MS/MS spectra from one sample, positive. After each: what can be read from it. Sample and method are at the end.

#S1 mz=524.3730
>50%: 184.073 [C5H15NO4P+] | 20-50%: 524.372 [C26H55NO7P+ precursor] | 5-20%: 104.106 [C5H14NO+]; 125.000 [C2H6O4P+]; 185.076; 341.307 | <5%: 86.097; 258.110; 506.364; 521.311
Annotation: Fragments are those of a lysophosphatidylcholine. Mass fits LPC 18:0, C26H54NO7P, as [M+H]+. Branching and the place of the chain on the backbone are not determined. RT 7.7 min.

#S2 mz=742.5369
>50%: 601.522; 603.534 [C39H71O4+] | 20-50%: 602.524; 604.545 | 5-20%: 95.086 [C7H11+]; 184.075; 263.236 [C18H31O+]; 265.253 [C18H33O+]; 306.284; 308.294 [C20H38NO+]; 337.277; 365.102; 605.539 | <5%: 123.115; 339.287
Annotation: The ion is C41H77NO8P+. Class: Glycerophospholipids. Confidence 0.99. RT 9.8 min.

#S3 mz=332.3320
>50%: 91.054 [C7H7+]; 240.270 [C16H34N+ loss of C7H8]; 332.331 [C23H42N+ precursor] | 5-20%: 119.086 [C9H11+]; 149.057; 241.274 | <5%: 92.057; 105.035; 137.057
Annotation: [M]+ of C23H42N: Benzyl-dimethyl-tetradecylammonium, CCCCCCCCCCCCCC[N+](C)(C)Cc1ccccc1, or an isomer much like it. Class: Benzene and substituted derivatives. Confidence 0.96. RT 7.6 min.
Candidates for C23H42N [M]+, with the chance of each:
- 0.96 Benzyl-dimethyl-tetradecylammonium, CCCCCCCCCCCCCC[N+](C)(C)Cc1ccccc1
- 0.04 not listed

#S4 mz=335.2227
>50%: 129.000; 151.075 [C9H11O2+] | 20-50%: 177.091 [C11H13O2+] | 5-20%: 119.084; 137.059 [C8H9O2+]; 146.072; 152.075; 191.107 [C12H15O2+] | <5%: 81.033; 117.070; 121.061; 130.001; 136.050; 176.081; 205.122
Annotation: The ion is C20H31O4+. Confidence 0.99. RT 7.5 min.

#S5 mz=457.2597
>50%: 269.081 [C16H13O4+] | 20-50%: 137.060 [C8H9O2+] | 5-20%: 149.059 [C9H9O2+]; 187.075 [C12H11O2+]; 191.072; 199.076 [C13H11O2+]; 209.060 [C14H9O2+]; 227.070 [C14H11O3+]; 233.081 [C13H13O4+]; 241.086 [C15H13O3+]; 254.057; 261.185 [C17H25O2+]; 270.085; 289.180 [C18H25O3+] | <5%: 95.049 [C6H7O+]; 151.076 [C9H11O2+]; 267.102 [C17H15O3+]; 421.239
Annotation: Ion formula probably C27H37O6+. Confidence 0.54. RT 7.5 min.

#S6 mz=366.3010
>50%: 124.039 [C6H6NO2+]; 366.301 [C22H40NO3+ precursor] | 20-50%: 142.049 [C6H8NO3+] | 5-20%: 125.044; 348.289 [C22H38NO2+ loss of H2O] | <5%: 121.050; 138.054 [C7H8NO2+]; 143.052; 349.294
Annotation: Likely formula C22H39NO3 ([M+H]+, ion C22H40NO3+). Confidence 0.92. RT 8.5 min.

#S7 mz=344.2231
>50%: 135.044 [C8H7O2+] | 20-50%: 344.222 [C21H30NO3+ precursor] | 5-20%: 86.097 [C5H12N+ from *N1CCCCC1]; 112.076 [C6H10NO+ from *C(=O)N1CCCCC1]; 136.047; 222.186
Annotation: C21H29NO3, seen as [M+H]+. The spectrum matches Piperolein B, O=C(CCCCCCC=Cc1ccc2c(c1)OCO2)N1CCCCC1 (MSI level 2). RT 7.4 min.

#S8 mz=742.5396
>50%: 601.521 [C39H69O4+]; 603.534 [C39H71O4+] | 20-50%: 602.522; 604.540 | 5-20%: 95.086 [C7H11+]; 184.075 [C12H10NO+]; 263.239; 265.251; 306.279 [C20H36NO+]; 308.297; 339.285; 365.109; 605.549 [C39H73O4+] | <5%: 135.116; 337.266; 599.512; 601.444; 603.428
Annotation: The ion is C41H77NO8P+. Confidence 0.99. RT 9.7 min.

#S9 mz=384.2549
>50%: 135.043 [C8H7O2+] | 5-20%: 123.044 [C7H7O2+]; 131.049 [C9H7O+]; 136.048; 161.058; 384.255 [C24H34NO3+ precursor] | <5%: 149.058; 175.074; 283.168 [C19H23O2+]
Annotation: Putatively guineensine (C24H33NO3, [M+H]+): CC(C)CNC(=O)C=CC=CCCCCCCC=Cc1ccc2c(c1)OCO2 Chain, branch and double-bond positions are not determined. (Benzodioxoles). RT 8.0 min.

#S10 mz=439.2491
>50%: 177.054 [C10H9O3+]; 269.082 [C16H13O4+] | 20-50%: 145.029 [C9H5O2+]; 339.291 | 5-20%: 135.078; 135.115; 137.058; 149.060 [C9H9O2+]; 187.077; 191.065; 195.101 [C11H15O3+]; 209.058; 227.075; 241.087; 270.085; 275.204; 425.270; 436.356
Annotation: The ion is C27H35O5+. Confidence 0.96. RT 7.5 min.

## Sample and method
Source given for the study: food metagenome
Instrument: maXis
Extract: ethanol-water
Material: food
Method: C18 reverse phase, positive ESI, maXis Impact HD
Study: GFOP - Food - Plate1-26;28
